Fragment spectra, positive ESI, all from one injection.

{"id": 1, "parentMz": 247.2060, "precursorCharge": "1+", "masses": [55.055, 57.071, 67.055, 69.071, 79.055, 81.071, 91.055, 93.071, 95.050, 95.086, 105.071, 107.086, 109.065, 109.102, 117.070, 119.086, 121.065, 121.102, 123.081, 123.117, 131.086, 133.102, 135.080, 135.117, 137.096, 145.101, 147.117, 149.097, 149.133, 159.117, 161.133, 173.133, 187.148, 201.164, 229.195, 247.206], "heights": [13, 4, 46, 11, 41, 100, 15, 29, 9, 22, 17, 21, 30, 9, 6, 16, 4, 21, 6, 10, 12, 14, 5, 8, 5, 17, 8, 5, 8, 12, 4, 8, 5, 27, 12, 54], "ion": ["C4H7+ loss of C13H20O", "C4H9+ loss of C13H18O", "C5H7+ loss of C12H20O", "C5H9+ loss of C12H18O", "C6H7+ loss of C11H20O", "C6H9+ loss of C11H18O", "C7H7+ loss of C10H20O", "C7H9+ loss of C10H18O", "C6H7O+ loss of C11H20", "C7H11+ loss of C10H16O", "C8H9+ loss of C9H18O", "C8H11+ loss of C9H16O", "C7H9O+ loss of C10H18", "C8H13+ loss of C9H14O", "C9H9+ loss of C8H18O", "C9H11+ loss of C8H16O", "C8H9O+ loss of C9H18", "C9H13+ loss of C8H14O", "C8H11O+ loss of C9H16", "C9H15+ loss of C8H12O", "C10H11+ loss of C7H16O", "C10H13+ loss of C7H14O", "C9H11O+ loss of C8H16", "C10H15+ loss of C7H12O", "C9H13O+ loss of C8H14", "C11H13+ loss of C6H14O", "C11H15+ loss of C6H12O", "C10H13O+ loss of C7H14", "C11H17+ loss of C6H10O", "C12H15+ loss of C5H12O", "C12H17+ loss of C5H10O", "C13H17+ loss of C4H10O", "C14H19+ loss of C3H8O", "C15H21+ loss of C2H6O", "C17H25+ loss of H2O", "C17H27O+ (precursor)"]}
-> The ion is C17H27O+. Estimated probability 1.00. Collision energy 27.5.

{"id": 2, "parentMz": 249.1849, "precursorCharge": "1+", "masses": [55.055, 57.071, 67.055, 69.071, 79.055, 81.071, 83.086, 91.055, 93.070, 95.086, 97.102, 105.070, 107.086, 109.102, 119.086, 121.102, 123.117, 131.085, 133.101, 135.117, 147.117, 149.133, 153.091, 159.117, 161.133, 163.148, 167.107, 175.148, 179.106, 193.122, 203.180, 204.183, 205.195, 221.190, 231.174, 249.185], "heights": [13, 4, 8, 8, 7, 11, 6, 7, 12, 23, 5, 17, 21, 15, 28, 16, 4, 2, 29, 8, 25, 6, 8, 2, 11, 2, 7, 4, 3, 4, 100, 2, 10, 5, 6, 21], "ion": ["C4H7+ loss of C12H18O2", "", "C5H7+ loss of C11H18O2", "C5H9+ loss of C11H16O2", "C6H7+ loss of C10H18O2", "C6H9+ loss of C10H16O2", "C6H11+ loss of C10H14O2", "C7H7+ loss of C9H18O2", "C7H9+ loss of C9H16O2", "C7H11+ loss of C9H14O2", "C7H13+ loss of C9H12O2", "C8H9+ loss of C8H16O2", "C8H11+ loss of C8H14O2", "C8H13+ loss of C8H12O2", "C9H11+ loss of C7H14O2", "C9H13+ loss of C7H12O2", "", "", "C10H13+ loss of C6H12O2", "C10H15+ loss of C6H10O2", "C11H15+ loss of C5H10O2", "C11H17+ loss of C5H8O2", "C9H13O2+ loss of C7H12", "", "C12H17+ loss of C4H8O2", "", "C10H15O2+ loss of C6H10", "", "", "", "C15H23+ loss of CH2O2", "", "C15H25+ loss of CO2", "C15H25O+ loss of CO", "C16H23O+ loss of H2O", "C16H25O2+ (precursor)"]}
-> Likely formula C16H24O2 ([M+H]+, ion C16H25O2+). Estimated probability 0.91. Collision energy 27.5.

{"id": 3, "parentMz": 247.1694, "precursorCharge": "1+", "masses": [55.055, 57.071, 67.055, 79.055, 81.071, 91.055, 93.071, 95.086, 105.070, 107.086, 109.102, 117.070, 119.086, 121.101, 131.086, 133.101, 145.101, 147.117, 159.081, 159.117, 161.133, 163.076, 163.112, 173.096, 173.132, 177.091, 187.112, 191.107, 201.091, 201.164, 203.180, 216.115, 217.086, 229.159, 232.109, 247.169], "heights": [11, 20, 9, 12, 12, 17, 22, 22, 31, 29, 8, 10, 45, 13, 29, 52, 42, 7, 5, 37, 8, 6, 17, 27, 15, 33, 8, 8, 26, 100, 8, 71, 9, 14, 11, 32], "ion": ["C4H7+ loss of C12H16O2", "C4H9+ loss of C12H14O2", "C5H7+ loss of C11H16O2", "C6H7+ loss of C10H16O2", "C6H9+ loss of C10H14O2", "C7H7+ loss of C9H16O2", "C7H9+ loss of C9H14O2", "C7H11+ loss of C9H12O2", "C8H9+ loss of C8H14O2", "C8H11+ loss of C8H12O2", "C8H13+ loss of C8H10O2", "C9H9+ loss of C7H14O2", "C9H11+ loss of C7H12O2", "C9H13+ loss of C7H10O2", "C10H11+ loss of C6H12O2", "C10H13+ loss of C6H10O2", "C11H13+ loss of C5H10O2", "C11H15+ loss of C5H8O2", "C11H11O+ loss of C5H12O", "C12H15+ loss of C4H8O2", "C12H17+ loss of C4H6O2", "C10H11O2+ loss of C6H12", "C11H15O+ loss of C5H8O", "C12H13O+ loss of C4H10O", "C13H17+ loss of C3H6O2", "C11H13O2+ loss of C5H10", "C13H15O+ loss of C3H8O", "C12H15O2+ loss of C4H8", "", "C15H21+ loss of CH2O2", "C15H23+ loss of CO2", "", "", "C16H21O+ loss of H2O", "", "C16H23O2+ (precursor)"]}
-> Likely formula C16H22O2 ([M+H]+, ion C16H23O2+). Estimated probability 0.77. Collision energy 27.5.

{"id": 4, "parentMz": 252.1230, "precursorCharge": "1+", "masses": [79.055, 81.071, 91.055, 98.985, 103.055, 104.063, 105.070, 115.055, 118.041, 131.049, 132.081, 133.065, 143.060, 146.060, 160.055, 160.076, 161.060, 161.081, 167.070, 178.063, 178.086, 188.071, 191.094, 192.099, 193.086, 205.988, 206.081, 208.097, 210.112, 219.089, 220.097, 222.077, 236.092, 237.077, 237.100, 252.123], "heights": [3, 1, 2, 29, 4, 1, 29, 5, 2, 1, 1, 26, 2, 1, 1, 27, 36, 1, 3, 1, 1, 4, 29, 1, 39, 2, 11, 3, 6, 8, 2, 3, 2, 1, 12, 100], "ion": ["C6H7+ loss of C7H11NO4", "", "C7H7+ loss of C6H11NO4", "", "C8H7+ loss of C5H11NO4", "", "C8H9+ loss of C5H9NO4", "C9H7+ loss of C4H11NO4", "", "", "", "C9H9O+ loss of C4H9NO3", "", "", "", "C10H10NO+ loss of C3H8O3", "C10H9O2+ loss of C3H9NO2", "", "C9H11O3+ loss of C4H7NO", "", "", "C11H10NO2+ loss of C2H8O2", "C11H13NO2+•", "", "C11H13O3+ loss of C2H5NO", "", "C11H12NO3+ loss of C2H6O", "C11H14NO3+ loss of C2H4O", "C11H16NO3+ loss of C2H2O", "C12H13NO3+•", "C12H14NO3+ loss of CH4O", "C11H12NO4+ loss of C2H6", "C12H14NO4+ loss of CH4", "", "C12H15NO4+•", "C13H18NO4+ (precursor)"]}
-> The ion is C13H18NO4+. Estimated probability 0.91. Collision energy 27.5.

{"id": 5, "parentMz": 257.1286, "precursorCharge": "1+", "masses": [65.039, 67.055, 92.050, 94.066, 95.086, 120.045, 129.070, 145.101, 154.065, 160.076, 169.089, 172.100, 183.092, 184.076, 184.112, 185.107, 186.115, 197.084, 199.086, 200.094, 201.103, 201.139, 211.087, 212.107, 213.066, 213.102, 214.108, 227.082, 228.089, 229.098, 229.134, 239.118, 240.101, 241.097, 242.105, 257.129], "heights": [5, 6, 7, 3, 3, 3, 3, 6, 3, 3, 6, 4, 3, 4, 9, 6, 10, 9, 10, 18, 4, 14, 5, 16, 11, 13, 8, 11, 30, 28, 51, 4, 5, 23, 41, 100], "ion": ["C5H5+ loss of C10H12N2O2", "C5H7+ loss of C10H10N2O2", "C6H6N+ loss of C9H11NO2", "C6H8N+ loss of C9H9NO2", "C7H11+ loss of C8H6N2O2", "C7H6NO+ loss of C8H11NO", "C10H9+ loss of C5H8N2O2", "C11H13+ loss of C4H4N2O2", "C11H8N+ loss of C4H9NO2", "C10H10NO+ loss of C5H7NO", "C12H11N+•", "", "C12H11N2+ loss of C3H6O2", "C12H10NO+ loss of C3H7NO", "C13H14N+ loss of C2H3NO2", "C12H13N2+ loss of C3H4O2", "C12H14N2+•", "C13H11NO+•", "", "C12H12N2O+•", "C12H13N2O+ loss of C3H4O", "C13H17N2+ loss of C2O2", "C13H11N2O+ loss of C2H6O", "C14H14NO+ loss of CH3NO", "C12H9N2O2+ loss of C3H8", "C13H13N2O+ loss of C2H4O", "", "C13H11N2O2+ loss of C2H6", "C13H12N2O2+•", "C13H13N2O2+ loss of C2H4", "C14H17N2O+ loss of CO", "C15H15N2O+ loss of H2O", "", "C14H13N2O2+ loss of CH4", "C14H14N2O2+•", "C15H17N2O2+ (precursor)"]}
-> The ion is C15H17N2O2+. Estimated probability 1.00. Collision energy 27.5.

{"id": 6, "parentMz": 250.1077, "precursorCharge": "1+", "masses": [120.081, 144.081, 146.097, 190.087, 250.108], "heights": [7, 4, 6, 100, 13], "ion": ["C8H10N+ loss of C5H6O4", "", "C10H12N+ loss of C3H4O4", "C11H12NO2+ loss of C2H4O2", "C13H16NO4+ (precursor)"]}
-> Likely formula C13H15NO4 ([M+H]+, ion C13H16NO4+). Estimated probability 0.71. Collision energy 27.5.

{"id": 7, "parentMz": 255.0865, "precursorCharge": "1+", "masses": [53.040, 65.039, 67.055, 69.034, 79.055, 91.055, 93.034, 93.070, 95.050, 98.985, 105.070, 107.050, 115.055, 117.070, 121.029, 121.065, 123.044, 125.023, 131.049, 135.081, 139.039, 145.065, 147.081, 149.023, 149.060, 151.039, 163.075, 167.034, 173.060, 175.039, 177.055, 185.045, 191.070, 219.066, 237.075, 255.086], "heights": [8, 10, 7, 6, 11, 18, 8, 12, 100, 8, 11, 35, 7, 24, 29, 18, 47, 15, 6, 8, 8, 21, 7, 8, 18, 46, 17, 30, 14, 7, 10, 59, 32, 12, 10, 23], "ion": ["C4H5+", "C5H5+ loss of C7H10O6", "C5H7+ loss of C7H8O6", "C4H5O+ loss of C8H10O5", "C6H7+ loss of C6H8O6", "C7H7+ loss of C5H8O6", "C6H5O+ loss of C6H10O5", "C7H9+ loss of C5H6O6", "C6H7O+ loss of C6H8O5", "", "C8H9+ loss of C4H6O6", "C7H7O+ loss of C5H8O5", "C9H7+ loss of C3H8O6", "C9H9+ loss of C3H6O6", "C7H5O2+ loss of C5H10O4", "C8H9O+ loss of C4H6O5", "C7H7O2+ loss of C5H8O4", "C6H5O3+ loss of C6H10O3", "C9H7O+ loss of C3H8O5", "C9H11O+ loss of C3H4O5", "C7H7O3+ loss of C5H8O3", "C10H9O+ loss of C2H6O5", "C10H11O+ loss of C2H4O5", "C8H5O3+ loss of C4H10O3", "C9H9O2+ loss of C3H6O4", "C8H7O3+ loss of C4H8O3", "C10H11O2+ loss of C2H4O4", "C8H7O4+ loss of C4H8O2", "C11H9O2+ loss of CH6O4", "C10H7O3+ loss of C2H8O3", "C10H9O3+ loss of C2H6O3", "C8H9O5+ loss of C4H6O", "C11H11O3+ loss of CH2O2 + H2O", "C12H11O4+ loss of 2 H2O", "", "C12H15O6+ (precursor)"]}
-> Likely formula C12H14O6 ([M+H]+, ion C12H15O6+). Estimated probability 0.85. Collision energy 27.5.

{"id": 8, "parentMz": 249.1486, "precursorCharge": "1+", "masses": [55.019, 55.055, 67.055, 79.055, 81.071, 83.050, 91.055, 93.071, 95.050, 95.086, 105.070, 107.086, 109.065, 109.101, 111.044, 119.086, 121.065, 121.102, 125.060, 131.086, 133.101, 135.081, 137.060, 143.085, 147.080, 147.117, 151.076, 161.097, 165.091, 175.148, 185.133, 203.143, 203.180, 213.128, 231.139, 249.147], "heights": [10, 5, 5, 18, 37, 3, 7, 5, 2, 6, 6, 17, 15, 2, 10, 7, 2, 2, 6, 2, 5, 5, 100, 3, 2, 3, 3, 3, 2, 4, 5, 6, 4, 5, 3, 8], "ion": ["C3H3O+ loss of C12H18O2", "C4H7+ loss of C11H14O3", "C5H7+ loss of C10H14O3", "C6H7+ loss of C9H14O3", "C6H9+ loss of C9H12O3", "", "C7H7+ loss of C8H14O3", "C7H9+ loss of C8H12O3", "", "C7H11+ loss of C8H10O3", "C8H9+ loss of C7H12O3", "C8H11+ loss of C7H10O3", "C7H9O+ loss of C8H12O2", "", "C6H7O2+ loss of C9H14O", "C9H11+ loss of C6H10O3", "", "", "C7H9O2+ loss of C8H12O", "", "C10H13+ loss of C5H8O3", "C9H11O+ loss of C6H10O2", "C8H9O2+ loss of C7H12O", "", "", "", "", "", "", "", "C14H17+ loss of CH2O2 + H2O", "C14H19O+ loss of CH2O2", "", "C15H17O+ loss of 2 H2O", "", "C15H21O3+ (precursor)"]}
-> Likely formula C15H20O3 ([M+H]+, ion C15H21O3+). Estimated probability 0.84. Collision energy 27.5.

{"id": 9, "parentMz": 249.1123, "precursorCharge": "1+", "masses": [91.055, 105.070, 115.055, 116.063, 128.062, 129.070, 131.050, 131.086, 133.065, 141.070, 142.078, 143.086, 144.057, 145.065, 146.073, 157.065, 159.081, 161.060, 161.097, 169.076, 170.073, 171.081, 173.060, 174.067, 175.075, 187.076, 189.055, 189.091, 199.075, 203.070, 204.078, 205.086, 216.079, 221.118, 231.102, 249.112], "heights": [8, 4, 5, 5, 11, 21, 4, 19, 3, 11, 5, 4, 12, 7, 3, 10, 26, 5, 8, 3, 9, 6, 5, 3, 3, 19, 4, 10, 3, 7, 12, 3, 3, 4, 6, 100], "ion": ["C7H7+ loss of C7H10O4", "C8H9+ loss of C6H8O4", "C9H7+ loss of C5H10O4", "C9H8+•", "C10H8+•", "C10H9+ loss of C4H8O4", "C9H7O+ loss of C5H10O3", "C10H11+ loss of C4H6O4", "C9H9O+ loss of C5H8O3", "C11H9+ loss of C3H8O4", "C11H10+•", "C11H11+ loss of C3H6O4", "C10H8O+•", "C10H9O+ loss of C4H8O3", "C10H10O+•", "C11H9O+ loss of C3H8O3", "C11H11O+ loss of C3H6O3", "C10H9O2+ loss of C4H8O2", "C11H13O+ loss of C3H4O3", "", "C12H10O+•", "C12H11O+ loss of C2H6O3", "C11H9O2+ loss of C3H8O2", "C11H10O2+•", "C11H11O2+ loss of C3H6O2", "C12H11O2+ loss of C2H6O2", "C11H9O3+ loss of C3H8O", "C12H13O2+ loss of C2H4O2", "C13H11O2+ loss of CH6O2", "C12H11O3+ loss of C2H6O", "C12H12O3+•", "C12H13O3+ loss of C2H4O", "C13H12O3+•", "C13H17O3+ loss of CO", "C14H15O3+ loss of H2O", "C14H17O4+ (precursor)"]}
-> The ion is C14H17O4+. Estimated probability 1.00. Collision energy 27.5.

{"id": 10, "parentMz": 247.2056, "precursorCharge": "1+", "masses": [55.055, 57.034, 67.055, 69.071, 79.055, 81.071, 83.086, 91.055, 93.070, 95.050, 95.086, 105.070, 107.086, 109.065, 109.102, 117.070, 119.086, 121.065, 121.101, 123.117, 131.086, 133.101, 135.081, 135.117, 137.097, 145.101, 147.117, 149.096, 149.133, 159.117, 161.133, 173.133, 187.148, 201.164, 229.195, 247.206], "heights": [12, 4, 36, 11, 33, 100, 4, 12, 27, 7, 21, 14, 20, 31, 10, 7, 13, 5, 18, 9, 14, 12, 5, 9, 4, 18, 9, 5, 9, 11, 5, 6, 5, 29, 13, 51], "ion": ["C4H7+ loss of C13H20O", "C3H5O+ loss of C14H22", "C5H7+ loss of C12H20O", "C5H9+ loss of C12H18O", "C6H7+ loss of C11H20O", "C6H9+ loss of C11H18O", "C6H11+ loss of C11H16O", "C7H7+ loss of C10H20O", "C7H9+ loss of C10H18O", "C6H7O+ loss of C11H20", "C7H11+ loss of C10H16O", "C8H9+ loss of C9H18O", "C8H11+ loss of C9H16O", "C7H9O+ loss of C10H18", "C8H13+ loss of C9H14O", "C9H9+ loss of C8H18O", "C9H11+ loss of C8H16O", "C8H9O+ loss of C9H18", "C9H13+ loss of C8H14O", "C9H15+ loss of C8H12O", "C10H11+ loss of C7H16O", "C10H13+ loss of C7H14O", "C9H11O+ loss of C8H16", "C10H15+ loss of C7H12O", "C9H13O+ loss of C8H14", "C11H13+ loss of C6H14O", "C11H15+ loss of C6H12O", "C10H13O+ loss of C7H14", "C11H17+ loss of C6H10O", "C12H15+ loss of C5H12O", "C12H17+ loss of C5H10O", "C13H17+ loss of C4H10O", "C14H19+ loss of C3H8O", "C15H21+ loss of C2H6O", "C17H25+ loss of H2O", "C17H27O+ (precursor)"]}
-> The ion is C17H27O+. Estimated probability 1.00. Collision energy 27.5.

{"id": 11, "parentMz": 247.1330, "precursorCharge": "1+", "masses": [55.054, 67.054, 69.069, 79.054, 81.069, 91.054, 93.069, 95.085, 105.069, 107.086, 109.065, 109.101, 117.070, 119.086, 121.101, 131.086, 133.102, 135.117, 145.101, 158.073, 159.117, 171.080, 172.088, 173.096, 173.132, 187.112, 189.091, 201.091, 201.164, 202.099, 216.115, 217.086, 217.121, 229.195, 232.110, 247.133], "heights": [3, 8, 4, 9, 15, 7, 12, 8, 7, 9, 4, 4, 3, 7, 7, 6, 5, 4, 9, 5, 5, 4, 3, 34, 4, 5, 8, 35, 8, 4, 100, 16, 6, 5, 26, 48], "ion": ["", "C5H7+ loss of C10H12O3", "C5H9+ loss of C10H10O3", "C6H7+ loss of C9H12O3", "C6H9+ loss of C9H10O3", "C7H7+ loss of C8H12O3", "C7H9+ loss of C8H10O3", "C7H11+ loss of C8H8O3", "C8H9+ loss of C7H10O3", "C8H11+ loss of C7H8O3", "C7H9O+ loss of C8H10O2", "C8H13+ loss of C7H6O3", "", "C9H11+ loss of C6H8O3", "C9H13+ loss of C6H6O3", "C10H11+ loss of C5H8O3", "C10H13+ loss of C5H6O3", "C10H15+ loss of C5H4O3", "C11H13+ loss of C4H6O3", "", "C12H15+ loss of C3H4O3", "", "", "C12H13O+ loss of C3H6O2", "", "C13H15O+ loss of C2H4O2", "C12H13O2+ loss of C3H6O", "C13H13O2+ loss of C2H6O", "", "", "C14H16O2+•", "C13H13O3+ loss of C2H6", "", "", "C14H16O3+•", "C15H19O3+ (precursor)"]}
-> The ion is C15H19O3+. Class: Naphthalenes. Estimated probability 1.00. Collision energy 27.5.

{"id": 12, "parentMz": 249.1850, "precursorCharge": "1+", "masses": [55.055, 57.071, 67.055, 69.071, 79.055, 81.071, 83.086, 91.055, 93.071, 95.086, 97.102, 105.070, 107.086, 109.102, 119.086, 121.101, 123.117, 125.096, 133.101, 135.117, 145.101, 147.117, 149.133, 153.091, 159.117, 161.133, 163.148, 167.107, 175.148, 179.107, 193.122, 203.180, 205.196, 221.191, 231.175, 249.185], "heights": [14, 3, 5, 8, 7, 9, 4, 6, 12, 19, 4, 15, 19, 12, 27, 12, 4, 2, 31, 6, 3, 24, 4, 6, 3, 10, 2, 6, 4, 3, 2, 100, 5, 5, 5, 18], "ion": ["C4H7+ loss of C12H18O2", "", "C5H7+ loss of C11H18O2", "C5H9+ loss of C11H16O2", "C6H7+ loss of C10H18O2", "C6H9+ loss of C10H16O2", "C6H11+ loss of C10H14O2", "C7H7+ loss of C9H18O2", "C7H9+ loss of C9H16O2", "C7H11+ loss of C9H14O2", "C7H13+ loss of C9H12O2", "C8H9+ loss of C8H16O2", "C8H11+ loss of C8H14O2", "C8H13+ loss of C8H12O2", "C9H11+ loss of C7H14O2", "C9H13+ loss of C7H12O2", "C9H15+ loss of C7H10O2", "", "C10H13+ loss of C6H12O2", "C10H15+ loss of C6H10O2", "", "C11H15+ loss of C5H10O2", "", "C9H13O2+ loss of C7H12", "", "C12H17+ loss of C4H8O2", "", "C10H15O2+ loss of C6H10", "C13H19+ loss of C3H6O2", "", "", "C15H23+ loss of CH2O2", "C15H25+ loss of CO2", "C15H25O+ loss of CO", "C16H23O+ loss of H2O", "C16H25O2+ (precursor)"]}
-> Likely formula C16H24O2 ([M+H]+, ion C16H25O2+). Estimated probability 0.91. Collision energy 27.5.

{"id": 13, "parentMz": 257.1900, "precursorCharge": "1+", "masses": [55.055, 67.055, 69.071, 79.055, 81.071, 83.086, 91.055, 93.070, 95.086, 105.070, 107.086, 109.102, 116.062, 117.070, 119.086, 128.062, 129.070, 130.078, 131.086, 133.102, 142.078, 143.086, 145.065, 145.101, 147.117, 155.085, 157.101, 159.117, 169.101, 171.117, 173.132, 183.117, 187.112, 197.133, 239.180, 257.190], "heights": [9, 22, 4, 6, 13, 3, 17, 4, 8, 14, 3, 6, 3, 14, 5, 6, 9, 5, 100, 5, 5, 25, 4, 73, 3, 7, 16, 11, 8, 15, 4, 11, 8, 8, 10, 59], "ion": ["C4H7+", "C5H7+ loss of C13H18O", "C5H9+ loss of C13H16O", "C6H7+ loss of C12H18O", "C6H9+ loss of C12H16O", "", "C7H7+ loss of C11H18O", "", "C7H11+ loss of C11H14O", "C8H9+ loss of C10H16O", "", "C8H13+ loss of C10H12O", "", "C9H9+ loss of C9H16O", "C9H11+ loss of C9H14O", "", "C10H9+ loss of C8H16O", "", "C10H11+ loss of C8H14O", "C10H13+ loss of C8H12O", "", "C11H11+ loss of C7H14O", "C10H9O+ loss of C8H16", "C11H13+ loss of C7H12O", "", "C12H11+ loss of C6H14O", "C12H13+ loss of C6H12O", "C12H15+ loss of C6H10O", "C13H13+ loss of C5H12O", "C13H15+ loss of C5H10O", "", "C14H15+ loss of C4H10O", "C13H15O+ loss of C5H10", "C15H17+ loss of C3H8O", "C18H23+ loss of H2O", "C18H25O+ (precursor)"]}
-> The ion is C18H25O+. Estimated probability 1.00. Collision energy 27.5.

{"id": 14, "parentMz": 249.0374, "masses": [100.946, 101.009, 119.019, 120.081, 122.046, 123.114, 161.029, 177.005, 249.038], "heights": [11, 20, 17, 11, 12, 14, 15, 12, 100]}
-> Not annotated. Collision energy 27.5.

{"id": 15, "parentMz": 257.1286, "precursorCharge": "1+", "masses": [65.039, 67.055, 92.050, 94.066, 95.086, 120.045, 129.070, 145.101, 154.065, 160.076, 169.089, 172.100, 183.092, 184.076, 184.112, 185.107, 186.115, 197.084, 199.086, 200.094, 201.103, 201.139, 211.087, 212.107, 213.066, 213.102, 214.108, 227.082, 228.089, 229.098, 229.134, 239.118, 240.101, 241.097, 242.105, 257.129], "heights": [5, 6, 7, 3, 3, 3, 3, 6, 3, 3, 6, 4, 3, 4, 9, 6, 10, 9, 10, 18, 4, 14, 5, 16, 11, 13, 8, 11, 30, 28, 51, 4, 5, 23, 41, 100], "ion": ["C5H5+ loss of C10H12N2O2", "C5H7+ loss of C10H10N2O2", "C6H6N+ loss of C9H11NO2", "C6H8N+ loss of C9H9NO2", "C7H11+ loss of C8H6N2O2", "C7H6NO+ loss of C8H11NO", "C10H9+ loss of C5H8N2O2", "C11H13+ loss of C4H4N2O2", "C11H8N+ loss of C4H9NO2", "C10H10NO+ loss of C5H7NO", "C12H11N+•", "", "C12H11N2+ loss of C3H6O2", "C12H10NO+ loss of C3H7NO", "C13H14N+ loss of C2H3NO2", "C12H13N2+ loss of C3H4O2", "C12H14N2+•", "C13H11NO+•", "", "C12H12N2O+•", "C12H13N2O+ loss of C3H4O", "C13H17N2+ loss of C2O2", "C13H11N2O+ loss of C2H6O", "C14H14NO+ loss of CH3NO", "C12H9N2O2+ loss of C3H8", "C13H13N2O+ loss of C2H4O", "", "C13H11N2O2+ loss of C2H6", "C13H12N2O2+•", "C13H13N2O2+ loss of C2H4", "C14H17N2O+ loss of CO", "C15H15N2O+ loss of H2O", "", "C14H13N2O2+ loss of CH4", "C14H14N2O2+•", "C15H17N2O2+ (precursor)"]}
-> The ion is C15H17N2O2+. Estimated probability 1.00. Collision energy 27.5.

{"id": 16, "parentMz": 255.0865, "precursorCharge": "1+", "masses": [53.040, 65.039, 67.055, 79.055, 81.071, 91.055, 93.034, 93.071, 95.050, 97.029, 98.985, 105.070, 107.050, 109.065, 115.055, 117.070, 121.029, 121.040, 121.065, 123.044, 125.024, 139.039, 145.065, 149.060, 151.039, 153.055, 163.076, 167.034, 173.060, 175.039, 177.054, 185.045, 191.070, 219.066, 237.076, 255.087], "heights": [7, 9, 9, 10, 7, 14, 9, 14, 100, 8, 34, 8, 27, 13, 8, 19, 30, 9, 12, 44, 15, 7, 21, 14, 83, 41, 13, 23, 14, 10, 7, 58, 24, 9, 9, 11], "ion": ["C4H5+", "C5H5+ loss of C7H10O6", "C5H7+ loss of C7H8O6", "C6H7+ loss of C6H8O6", "C6H9+ loss of C6H6O6", "C7H7+ loss of C5H8O6", "C6H5O+ loss of C6H10O5", "C7H9+ loss of C5H6O6", "C6H7O+ loss of C6H8O5", "C5H5O2+ loss of C7H10O4", "", "C8H9+ loss of C4H6O6", "C7H7O+ loss of C5H8O5", "C7H9O+ loss of C5H6O5", "C9H7+ loss of C3H8O6", "C9H9+ loss of C3H6O6", "C7H5O2+ loss of C5H10O4", "", "C8H9O+ loss of C4H6O5", "C7H7O2+ loss of C5H8O4", "C6H5O3+ loss of C6H10O3", "C7H7O3+ loss of C5H8O3", "C10H9O+ loss of C2H6O5", "C9H9O2+ loss of C3H6O4", "C8H7O3+ loss of C4H8O3", "C8H9O3+ loss of C4H6O3", "C10H11O2+ loss of C2H4O4", "C8H7O4+ loss of C4H8O2", "C11H9O2+ loss of CH6O4", "C10H7O3+ loss of C2H8O3", "C10H9O3+ loss of C2H6O3", "C8H9O5+ loss of C4H6O", "C11H11O3+ loss of CH2O2 + H2O", "C12H11O4+ loss of 2 H2O", "C12H13O5+ loss of H2O", "C12H15O6+ (precursor)"]}
-> Likely formula C12H14O6 ([M+H]+, ion C12H15O6+). Estimated probability 0.85. Collision energy 27.5.

{"id": 17, "parentMz": 249.1121, "precursorCharge": "1+", "masses": [91.055, 105.070, 115.054, 116.063, 117.070, 128.062, 129.070, 131.086, 133.065, 141.070, 142.078, 143.086, 144.057, 144.081, 145.065, 146.073, 157.065, 159.081, 160.052, 161.060, 161.096, 169.076, 170.073, 171.080, 172.052, 173.060, 174.067, 175.075, 187.075, 189.055, 189.091, 203.071, 204.078, 216.079, 231.102, 249.112], "heights": [8, 4, 6, 4, 4, 11, 22, 19, 4, 11, 4, 4, 11, 11, 6, 3, 11, 28, 3, 6, 8, 4, 9, 8, 4, 4, 4, 3, 21, 4, 14, 5, 15, 4, 7, 100], "ion": ["C7H7+ loss of C7H10O4", "C8H9+ loss of C6H8O4", "C9H7+ loss of C5H10O4", "C9H8+•", "C9H9+ loss of C5H8O4", "C10H8+•", "C10H9+ loss of C4H8O4", "C10H11+ loss of C4H6O4", "C9H9O+ loss of C5H8O3", "C11H9+ loss of C3H8O4", "C11H10+•", "C11H11+ loss of C3H6O4", "C10H8O+•", "", "C10H9O+ loss of C4H8O3", "C10H10O+•", "C11H9O+ loss of C3H8O3", "C11H11O+ loss of C3H6O3", "C10H8O2+•", "C10H9O2+ loss of C4H8O2", "C11H13O+ loss of C3H4O3", "", "C12H10O+•", "C12H11O+ loss of C2H6O3", "C11H8O2+•", "C11H9O2+ loss of C3H8O2", "C11H10O2+•", "C11H11O2+ loss of C3H6O2", "C12H11O2+ loss of C2H6O2", "C11H9O3+ loss of C3H8O", "C12H13O2+ loss of C2H4O2", "C12H11O3+ loss of C2H6O", "C12H12O3+•", "C13H12O3+•", "C14H15O3+ loss of H2O", "C14H17O4+ (precursor)"]}
-> The ion is C14H17O4+. Estimated probability 1.00. Collision energy 27.5.

{"id": 18, "parentMz": 254.1025, "precursorCharge": "1+", "masses": [53.039, 56.966, 57.034, 69.034, 73.029, 79.055, 81.034, 85.029, 97.029, 98.985, 101.009, 106.066, 107.050, 119.019, 120.081, 124.076, 132.081, 133.089, 143.002, 145.035, 163.039, 164.071, 166.087, 168.066, 176.071, 178.087, 192.102, 194.082, 195.088, 208.097, 212.092, 222.076, 236.091, 248.993, 249.028, 254.103], "heights": [2, 3, 1, 2, 1, 2, 1, 4, 2, 2, 2, 3, 2, 3, 3, 5, 3, 2, 1, 1, 3, 5, 2, 11, 5, 12, 1, 32, 2, 4, 4, 8, 1, 3, 3, 100], "ion": ["C4H5+", "", "C3H5O+ loss of C9H11NO4", "C4H5O+ loss of C8H11NO4", "C3H5O2+ loss of C9H11NO3", "C6H7+ loss of C6H9NO5", "C5H5O+ loss of C7H11NO4", "C4H5O2+ loss of C8H11NO3", "C5H5O2+ loss of C7H11NO3", "", "", "C7H8N+ loss of C5H8O5", "C7H7O+ loss of C5H9NO4", "", "C8H10N+ loss of C4H6O5", "C7H10NO+ loss of C5H6O4", "C9H10N+ loss of C3H6O5", "", "", "", "C9H7O3+ loss of C3H9NO2", "C9H10NO2+ loss of C3H6O3", "C9H12NO2+ loss of C3H4O3", "C8H10NO3+ loss of C4H6O2", "C10H10NO2+ loss of C2H6O3", "C10H12NO2+ loss of C2H4O3", "C11H14NO2+ loss of CH2O3", "C10H12NO3+ loss of C2H4O2", "", "C11H14NO3+ loss of CH2O2", "C10H14NO4+ loss of C2H2O", "C11H12NO4+ loss of CH4O", "", "", "", "C12H16NO5+ (precursor)"]}
-> The ion is C12H16NO5+. Estimated probability 0.99. Collision energy 27.5.

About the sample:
Source given for the study: Nyssa sinensis
Acquired on: Q Exactive
Study: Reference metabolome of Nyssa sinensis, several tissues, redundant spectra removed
